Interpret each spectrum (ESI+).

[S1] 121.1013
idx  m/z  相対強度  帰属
1  53.0395  133  C4H5+ loss of C5H8
2  55.0551  65  C4H7+ loss of C5H6
3  65.0393  39
4  77.0391  30
5  79.0549  480  C6H7+ loss of C3H6
6  91.0548  308  C7H7+ loss of C2H6
7  93.0704  576  C7H9+ loss of C2H4
8  95.0498  128
9  103.0546  227
10  105.0453  47
11  105.0703  999  C8H9+ loss of CH4
12  106.0783  79
13  119.0859  125
14  121.1014  550  precursor
ID: The ion is C9H13+. Likely class: Benzene and substituted derivatives. Confidence 1.00. Energy setting: 27.5.

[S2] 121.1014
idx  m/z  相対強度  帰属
1  53.0395  91  C4H5+ loss of C5H8
2  65.0394  35
3  77.0394  31
4  79.0550  417  C6H7+ loss of C3H6
5  91.0549  217  C7H7+ loss of C2H6
6  93.0705  285  C7H9+ loss of C2H4
7  95.0497  114
8  103.0548  241
9  105.0452  55
10  105.0704  999  C8H9+ loss of CH4
11  106.0784  70
12  107.0497  101
13  119.0859  143
14  121.1015  573  precursor
ID: The ion is C9H13+. Confidence 1.00. Energy setting: 27.5.

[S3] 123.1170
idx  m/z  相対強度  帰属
1  53.0394  52  C4H5+ loss of C5H10
2  55.0551  66  C4H7+ loss of C5H8
3  57.0707  56  C4H9+ loss of C5H6
4  67.0550  265  C5H7+ loss of C4H8
5  79.0549  191  C6H7+ loss of C3H8
6  80.0502  94
7  81.0705  999  C6H9+ loss of C3H6
8  95.0497  249
9  95.0860  259  C7H11+ loss of C2H4
10  100.0248  131
11  108.0572  45
12  108.0766  57
13  118.0353  58
14  123.1170  244  precursor
ID: The ion is C9H15+. Confidence 1.00. Energy setting: 27.5.

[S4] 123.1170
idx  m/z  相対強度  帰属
1  53.0395  32
2  55.0552  47  C4H7+ loss of C5H8
3  57.0707  42  C4H9+ loss of C5H6
4  67.0550  188  C5H7+ loss of C4H8
5  79.0549  182  C6H7+ loss of C3H8
6  80.0502  96
7  81.0706  999  C6H9+ loss of C3H6
8  82.0145  54
9  95.0497  80
10  95.0861  160  C7H11+ loss of C2H4
11  96.0450  38
12  100.0248  174
13  118.0352  67
14  123.1171  197  precursor
ID: The ion is C9H15+. Confidence 1.00. Energy setting: 27.5.

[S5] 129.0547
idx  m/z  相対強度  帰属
1  55.0186  120  C3H3O+ loss of C3H6O2
2  55.0551  410  C4H7+ loss of C2H2O3
3  57.0344  436  C3H5O+ loss of C3H4O2
4  67.0551  40  C5H7+ loss of CH2O3
5  69.0342  220  C4H5O+ loss of C2H4O2
6  69.0704  78
7  71.0500  701  C4H7O+ loss of C2H2O2
8  83.0499  867  C5H7O+ loss of CH2O2
9  84.0814  443
10  85.0291  999  C4H5O2+ loss of C2H4O
11  99.0443  80  C5H7O2+ loss of CH2O
12  111.0448  222  C6H7O2+ loss of H2O
13  112.0759  120
14  129.0554  71  precursor
ID: C6H10O4, seen as [M+H-H2O]+. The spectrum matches Monomethyl glutaric acid, C(CCC(=O)O)C(=O)OC (MSI level 2). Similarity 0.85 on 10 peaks. Energy setting: 27.5.

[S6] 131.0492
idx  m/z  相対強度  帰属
1  53.0395  39
2  91.0548  69
3  95.0497  45
4  103.0547  999  C8H7+ loss of CO
5  131.0493  94  precursor
ID: The ion is C9H7O+. Confidence 1.00. Energy setting: 27.5.
Possible structures for C9H8O2 [M+H-H2O]+ (probability): 30% Cinnamic acid, O=C(O)C=Cc1ccccc1; 70% not listed

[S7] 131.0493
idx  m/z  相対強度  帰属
1  53.0395  30
2  91.0548  30
3  95.0496  42
4  103.0546  999  C8H7+ loss of CO
5  131.0492  105  precursor
ID: The ion is C9H7O+. Confidence 1.00. Energy setting: 27.5.

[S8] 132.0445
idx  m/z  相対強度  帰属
1  51.0238  14
2  53.0395  67
3  56.9656  15
4  77.0391  21
5  90.9038  27
6  95.0497  81
7  96.0449  24
8  104.0499  644  C7H6N+ loss of CO
9  105.0340  18
10  105.0453  27
11  105.0704  25
12  132.0445  999  precursor
ID: The ion is C8H6NO+. Confidence 1.00. Energy setting: 27.5.

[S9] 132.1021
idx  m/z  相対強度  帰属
1  69.0707  21
2  86.0971  999  C5H12N+ loss of CH2O2
ID: C6H14NO2+; most likely C6H13NO2 as [M+H]+. No structure assigned. Likely class: Carboxylic acids and derivatives. Confidence 0.91. Energy setting: 27.5.
Possible structures for C6H13NO2 [M+H]+ (probability): 36% Leucine, CC(C)CC(N)C(=O)O; 10% Isoleucine, CCC(C)C(N)C(=O)O; 3% Norleucine, CCCCC(N)C(=O)O; 51% not listed

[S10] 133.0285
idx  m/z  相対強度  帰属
1  51.0238  122  C4H3+ loss of C4H2O2
2  53.0395  116
3  55.0188  49
4  56.9656  118
5  77.0393  914  C6H5+ loss of C2O2
6  79.0550  140
7  91.0547  192
8  95.0498  137
9  103.0548  106
10  105.0340  999  C7H5O+ loss of CO
11  105.0703  987
12  115.0546  73
13  131.0858  43
14  133.0287  293  precursor
ID: The ion is C8H5O2+. Confidence 1.00. Energy setting: 27.5.
Possible structures (probability): 7% 2-carboxybenzaldehyde, O=Cc1ccccc1C(=O)O as [M+H-H2O]+; 6% pentalene-1,6-dione, O=c1ccc2ccc(=O)c1=2 as [M+H]+; 4% bicyclo[4.2.0]octa-1(8),3,5-triene-2,7-dione, O=c1cccc2c(=O)cc1-2 as [M+H]+; 4% pentalene-1,4-dione, O=c1ccc2c(=O)ccc1=2 as [M+H]+; 79% not listed

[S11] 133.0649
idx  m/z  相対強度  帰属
1  53.0394  27
2  55.0188  29
3  56.9657  29
4  79.0549  141  C6H7+ loss of C3H2O
5  91.0548  174  C7H7+ loss of C2H2O
6  93.0706  27
7  95.0496  31
8  103.0547  112  C8H7+ loss of CH2O
9  105.0703  999  C8H9+ loss of CO
10  115.0545  59  C9H7+ loss of H2O
11  117.0705  36
12  118.0417  90
13  131.0857  43
14  133.0650  567  precursor
ID: C9H9O+; most likely C9H8O as [M+H]+. No structure assigned. Confidence 0.73. Energy setting: 27.5.
Possible structures for C9H8O [M+H]+ (probability): 4% 6-methyl-1-benzofuran, Cc1ccc2ccoc2c1; 3% 4-Methylbenzofuran, Cc1cccc2occc12; 3% 5-methyl-1-benzofuran, Cc1ccc2occc2c1; 90% not listed

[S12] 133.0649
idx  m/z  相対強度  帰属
1  53.0394  28
2  55.0187  27
3  79.0550  160  C6H7+ loss of C3H2O
4  91.0548  64  C7H7+ loss of C2H2O
5  95.0497  29
6  103.0548  102  C8H7+ loss of CH2O
7  105.0703  999  C8H9+ loss of CO
8  115.0546  47  C9H7+ loss of H2O
9  133.0650  738  precursor
ID: The ion is C9H9O+. Confidence 1.00. Energy setting: 27.5.

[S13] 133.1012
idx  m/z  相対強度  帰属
1  53.0394  15
2  55.0551  21
3  79.0549  94  C6H7+ loss of C4H6
4  91.0548  224  C7H7+ loss of C3H6
5  93.0705  61  C7H9+ loss of C3H4
6  95.0498  17
7  103.0548  53  C8H7+ loss of C2H6
8  105.0703  650  C8H9+ loss of C2H4
9  107.0858  17
10  115.0544  79
11  117.0703  92  C9H9+ loss of CH4
12  118.0781  91  C9H10+•
13  131.0859  80
14  133.1013  999  precursor
ID: The ion is C10H13+. Likely class: Benzene and substituted derivatives. Confidence 1.00. Energy setting: 27.5.

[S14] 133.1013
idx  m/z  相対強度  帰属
1  53.0395  23
2  55.0551  22
3  79.0550  108  C6H7+ loss of C4H6
4  91.0549  250  C7H7+ loss of C3H6
5  93.0706  59  C7H9+ loss of C3H4
6  95.0499  16
7  103.0547  48  C8H7+ loss of C2H6
8  105.0704  657  C8H9+ loss of C2H4
9  107.0860  14
10  115.0546  77
11  117.0703  113  C9H9+ loss of CH4
12  118.0781  99  C9H10+•
13  131.0856  82
14  133.1013  999  precursor
ID: The ion is C10H13+. Likely class: Benzene and substituted derivatives. Confidence 1.00. Energy setting: 27.5.

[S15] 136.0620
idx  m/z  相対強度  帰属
1  67.0299  6  C3H3N2+ loss of C2H3N3
2  69.9617  13
3  92.0250  6  C4H2N3+ loss of CH4N2
4  94.0406  35  C4H4N3+ loss of CH2N2
5  109.0514  6  C4H5N4+ loss of HCN
6  113.0087  7
7  119.0355  121  C5H3N4+ loss of NH3
8  131.0193  21
9  136.0619  999  precursor
ID: The ion is C5H6N5+. Likely class: Imidazopyrimidines. Confidence 1.00. Energy setting: 27.5.

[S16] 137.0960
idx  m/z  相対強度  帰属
1  67.0551  280  C5H7+ loss of C4H6O
2  81.0706  105  C6H9+ loss of C3H4O
3  91.0548  133  C7H7+ loss of C2H6O
4  93.0704  40  C7H9+ loss of C2H4O
5  94.0421  35
6  95.0861  100  C7H11+ loss of C2H2O
7  107.0496  243  C7H7O+ loss of C2H6
8  109.1015  357  C8H13+ loss of CO
9  119.0858  155  C9H11+ loss of H2O
10  121.0651  102  C8H9O+ loss of CH4
11  122.0365  41
12  122.0729  999  C8H10O+•
13  135.0808  36
14  137.0961  909  precursor
ID: The ion is C9H13O+. Confidence 1.00. Energy setting: 27.5.

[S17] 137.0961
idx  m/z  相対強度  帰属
1  67.0551  350  C5H7+ loss of C4H6O
2  79.0549  87  C6H7+ loss of C3H6O
3  81.0706  248  C6H9+ loss of C3H4O
4  91.0549  185  C7H7+ loss of C2H6O
5  93.0705  57  C7H9+ loss of C2H4O
6  94.0419  161  C6H6O+•
7  95.0861  285  C7H11+ loss of C2H2O
8  107.0496  225  C7H7O+ loss of C2H6
9  109.1016  343  C8H13+ loss of CO
10  119.0858  157  C9H11+ loss of H2O
11  121.0649  94  C8H9O+ loss of CH4
12  122.0366  205
13  122.0729  999  C8H10O+•
14  137.0961  880  precursor
ID: C9H13O+; most likely C9H12O as [M+H]+. No structure assigned. Confidence 0.97. Energy setting: 27.5.
Possible structures for C9H12O [M+H]+ (probability): 40% Mesitol, Cc1cc(C)c(O)c(C)c1; 20% 2,4,4-trimethylcyclohexa-2,5-dien-1-one, CC1=CC(C)(C)C=CC1=O; 6% 2,3,6-Trimethylphenol, Cc1ccc(C)c(O)c1C; 5% 3,4,5-trimethylphenol, Cc1cc(O)cc(C)c1C; 4% 2,3,5-trimethylphenol, Cc1cc(C)c(C)c(O)c1; 25% not listed

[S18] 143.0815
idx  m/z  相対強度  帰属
1  70.9986  27
2  81.0454  999  C4H5N2+ loss of C2H6O2
3  82.0533  25
4  83.0611  25
5  84.0815  31
6  95.0609  518  C5H7N2+ loss of CH4O2
7  101.0088  184
8  119.0192  378
9  125.0711  403  C6H9N2O+ loss of H2O
10  137.0294  46
11  143.0815  231  precursor
ID: C6H11N2O2+; most likely C6H10N2O2 as [M+H]+. No structure assigned. Confidence 0.95. Energy setting: 27.5.

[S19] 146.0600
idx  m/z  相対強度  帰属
1  91.0548  260  C7H7+ loss of C2HNO
2  100.0761  27
3  105.0703  22
4  117.0577  48
5  118.0654  999  C8H8N+ loss of CO
6  119.0856  22
7  146.0600  99  precursor
ID: The ion is C9H8NO+. Confidence 1.00. Energy setting: 27.5.

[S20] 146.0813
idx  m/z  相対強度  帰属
1  55.0551  292  C4H7+ loss of C2H5NO3
2  56.0504  70  C3H6N+ loss of C3H6O3
3  74.0245  93  C2H4NO2+ loss of C4H8O
4  82.0658  999  C5H8N+ loss of CH2O2 + H2O
5  86.0608  49  C4H8NO+ loss of C2H4O2
6  87.0448  39
7  100.0762  537  C5H10NO+ loss of CH2O2
8  128.0709  175  C6H10NO2+ loss of H2O
9  146.0814  279  precursor
ID: C6H12NO3+; most likely C6H11NO3 as [M+H]+. No structure assigned. Likely class: Carboxylic acids and derivatives. Confidence 0.98. Energy setting: 27.5.
Possible structures for C6H11NO3 [M+H]+ (probability): 18% O=C(O)C1CC(O)CCN1; 10% O=C(O)C1CCC(O)CN1; 72% not listed

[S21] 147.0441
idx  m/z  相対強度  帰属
1  65.0394  121  C5H5+ loss of C4H2O2
2  91.0548  999  C7H7+ loss of C2O2
3  119.0495  903  C8H7O+ loss of CO
4  119.0859  34
5  147.0441  328  precursor
ID: The ion is C9H7O2+. Confidence 1.00. Energy setting: 27.5.

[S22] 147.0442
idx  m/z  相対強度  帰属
1  55.0551  28
2  65.0394  101  C5H5+ loss of C4H2O2
3  69.0343  22
4  69.0708  52
5  91.0548  999  C7H7+ loss of C2O2
6  105.0704  104
7  117.0702  24
8  119.0495  811  C8H7O+ loss of CO
9  119.0858  144
10  123.9646  21
11  147.0441  336  precursor
ID: The ion is C9H7O2+. Confidence 1.00. Energy setting: 27.5.

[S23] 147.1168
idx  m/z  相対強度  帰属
1  55.0550  100  C4H7+ loss of C7H8
2  65.0393  41  C5H5+ loss of C6H10
3  79.0548  82  C6H7+ loss of C5H8
4  91.0548  519  C7H7+ loss of C4H8
5  93.0704  47  C7H9+ loss of C4H6
6  103.0546  38
7  105.0703  892  C8H9+ loss of C3H6
8  107.0859  73  C8H11+ loss of C3H4
9  117.0702  154  C9H9+ loss of C2H6
10  119.0495  144
11  119.0858  999  C9H11+ loss of C2H4
12  132.0938  58
13  145.1012  91
14  147.1169  545  precursor
ID: The ion is C11H15+. Confidence 1.00. Energy setting: 27.5.

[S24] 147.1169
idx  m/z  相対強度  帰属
1  55.0552  126  C4H7+ loss of C7H8
2  69.0708  78  C5H9+ loss of C6H6
3  70.0566  51
4  79.0549  101  C6H7+ loss of C5H8
5  91.0548  608  C7H7+ loss of C4H8
6  103.0543  62  C8H7+ loss of C3H8
7  105.0704  997  C8H9+ loss of C3H6
8  107.0859  50  C8H11+ loss of C3H4
9  117.0704  124  C9H9+ loss of C2H6
10  119.0494  165
11  119.0859  999  C9H11+ loss of C2H4
12  132.0934  42
13  145.1014  71
14  147.1169  513  precursor
ID: The ion is C11H15+. Confidence 1.00. Energy setting: 27.5.

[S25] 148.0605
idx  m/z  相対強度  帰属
1  56.0504  58  C3H6N+ loss of C2H4O4
2  84.0451  999  C4H6NO+ loss of CH2O2 + H2O
3  85.0292  27  C4H5O2+ loss of CH5NO2
4  102.0554  173  C4H8NO2+ loss of CH2O2
5  130.0501  76  C5H8NO3+ loss of H2O
ID: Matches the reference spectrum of glutamic acid. Formula C5H9NO4, ion [M+H]+, structure NC(CCC(=O)O)C(=O)O. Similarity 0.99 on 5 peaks. Energy setting: 27.5.

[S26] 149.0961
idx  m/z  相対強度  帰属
1  65.0393  108  C5H5+ loss of C5H8O
2  79.0548  257  C6H7+ loss of C4H6O
3  91.0548  806  C7H7+ loss of C3H6O
4  93.0704  407  C7H9+ loss of C3H4O
5  103.0547  92  C8H7+ loss of C2H6O
6  105.0703  482  C8H9+ loss of C2H4O
7  116.0624  313  C9H8+•
8  119.0859  99  C9H11+ loss of CH2O
9  121.0286  126
10  121.0652  187  C8H9O+ loss of C2H4
11  121.1014  478  C9H13+ loss of CO
12  129.0700  101
13  131.0855  340  C10H11+ loss of H2O
14  149.0962  999  precursor
ID: The ion is C10H13O+. Confidence 1.00. Energy setting: 27.5.

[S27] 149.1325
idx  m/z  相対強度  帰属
1  65.0394  467  C5H5+ loss of C6H12
2  69.0706  64  C5H9+ loss of C6H8
3  79.0549  189  C6H7+ loss of C5H10
4  91.0548  244  C7H7+ loss of C4H10
5  93.0340  122
6  93.0704  256  C7H9+ loss of C4H8
7  105.0704  422  C8H9+ loss of C3H8
8  107.0859  446  C8H11+ loss of C3H6
9  119.0858  149  C9H11+ loss of C2H6
10  121.0286  526
11  121.0399  143
12  121.1014  999  C9H13+ loss of C2H4
13  133.1012  80  C10H13+ loss of CH4
14  149.1325  182  precursor
ID: The ion is C11H17+. Confidence 1.00. Energy setting: 27.5.

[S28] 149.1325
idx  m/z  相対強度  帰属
1  65.0395  260  C5H5+ loss of C6H12
2  69.0706  69  C5H9+ loss of C6H8
3  79.0549  174  C6H7+ loss of C5H10
4  91.0549  229  C7H7+ loss of C4H10
5  93.0339  57
6  93.0705  266  C7H9+ loss of C4H8
7  105.0704  474  C8H9+ loss of C3H8
8  107.0860  466  C8H11+ loss of C3H6
9  119.0859  129  C9H11+ loss of C2H6
10  121.0287  305
11  121.0397  77
12  121.1015  999  C9H13+ loss of C2H4
13  123.0808  53
14  149.1328  157  precursor
ID: The ion is C11H17+. Confidence 1.00. Energy setting: 27.5.

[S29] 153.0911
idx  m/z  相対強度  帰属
1  55.0551  61  C4H7+ loss of C5H6O2
2  65.0394  78  C5H5+ loss of C4H8O2
3  67.0551  90  C5H7+ loss of C4H6O2
4  71.0499  58  C4H7O+ loss of C5H6O
5  79.0549  119  C6H7+ loss of C3H6O2
6  81.0706  204  C6H9+ loss of C3H4O2
7  93.0704  124  C7H9+ loss of C2H4O2
8  95.0497  999  C6H7O+ loss of C3H6O
9  107.0859  146  C8H11+ loss of CH2O2
10  111.0444  86  C6H7O2+ loss of C3H6
11  111.0807  76  C7H11O+ loss of C2H2O
12  135.0806  53  C9H11O+ loss of H2O
13  135.1170  59
14  153.0910  63  precursor
ID: The ion is C9H13O2+. Confidence 1.00. Energy setting: 27.5.

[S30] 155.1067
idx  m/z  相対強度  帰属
1  55.0551  311  C4H7+
2  67.0550  999  C5H7+ loss of C4H8O2
3  71.0499  773  C4H7O+ loss of C5H8O
4  72.9379  918
5  81.0705  535  C6H9+ loss of C3H6O2
6  90.9483  207
7  95.0497  643  C6H7O+ loss of C3H8O
8  95.0861  705  C7H11+ loss of C2H4O2
9  99.0445  557  C5H7O2+ loss of C4H8
10  109.1015  979  C8H13+ loss of CH2O2
11  113.9640  518
12  123.0443  236
13  131.9744  241
14  140.0469  273
ID: C9H15O2+; most likely C9H14O2 as [M+H]+. No structure assigned. Confidence 0.94. Energy setting: 27.5.

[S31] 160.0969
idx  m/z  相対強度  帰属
1  55.0551  242  C4H7+
2  69.0707  275  C5H9+ loss of C2H5NO3
3  70.0659  153  C4H8N+ loss of C3H6O3
4  82.0659  104  C5H8N+ loss of C2H6O3
5  87.0447  147  C4H7O2+ loss of C3H7NO
6  96.0813  999  C6H10N+ loss of CH2O2 + H2O
7  100.0761  99  C5H10NO+ loss of C2H4O2
8  101.0089  61
9  114.0553  139  C5H8NO2+ loss of C2H6O
10  114.0917  539  C6H12NO+ loss of CH2O2
11  119.0192  177
12  142.0353  67
13  142.0863  329  C7H12NO2+ loss of H2O
14  160.0969  525  precursor
ID: C7H14NO3+; most likely C7H13NO3 as [M+H]+. No structure assigned. Confidence 0.92. Energy setting: 27.5.

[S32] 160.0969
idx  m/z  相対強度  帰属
1  55.0551  220  C4H7+
2  56.0503  74  C3H6N+
3  69.0707  321  C5H9+ loss of C2H5NO3
4  70.0660  34
5  82.0658  48  C5H8N+ loss of C2H6O3
6  86.0607  34
7  87.0447  87  C4H7O2+ loss of C3H7NO
8  96.0813  999  C6H10N+ loss of CH2O2 + H2O
9  100.0763  52  C5H10NO+ loss of C2H4O2
10  114.0554  67  C5H8NO2+ loss of C2H6O
11  114.0917  506  C6H12NO+ loss of CH2O2
12  119.0192  73
13  142.0864  262  C7H12NO2+ loss of H2O
14  160.0970  395  precursor
ID: C7H14NO3+; most likely C7H13NO3 as [M+H]+. No structure assigned. Confidence 0.93. Energy setting: 27.5.

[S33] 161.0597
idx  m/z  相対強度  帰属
1  79.0550  77  C6H7+ loss of C4H2O2
2  81.0704  24
3  91.0548  78  C7H7+ loss of C3H2O2
4  103.0547  76  C8H7+ loss of C2H2O2
5  105.0703  371  C8H9+ loss of C2O2
6  115.0545  66  C9H7+ loss of CH2O2
7  118.0416  201  C8H6O+•
8  119.0858  169
9  131.0492  88  C9H7O+ loss of CH2O
10  133.0649  102  C9H9O+ loss of CO
11  133.1013  115
12  146.0363  95  C9H6O2+•
13  146.0725  24
14  161.0598  999  precursor
ID: The ion is C10H9O2+. Confidence 1.00. Energy setting: 27.5.

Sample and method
Study organism: Ilex latifolia
Instrument: Q Exactive
Dataset: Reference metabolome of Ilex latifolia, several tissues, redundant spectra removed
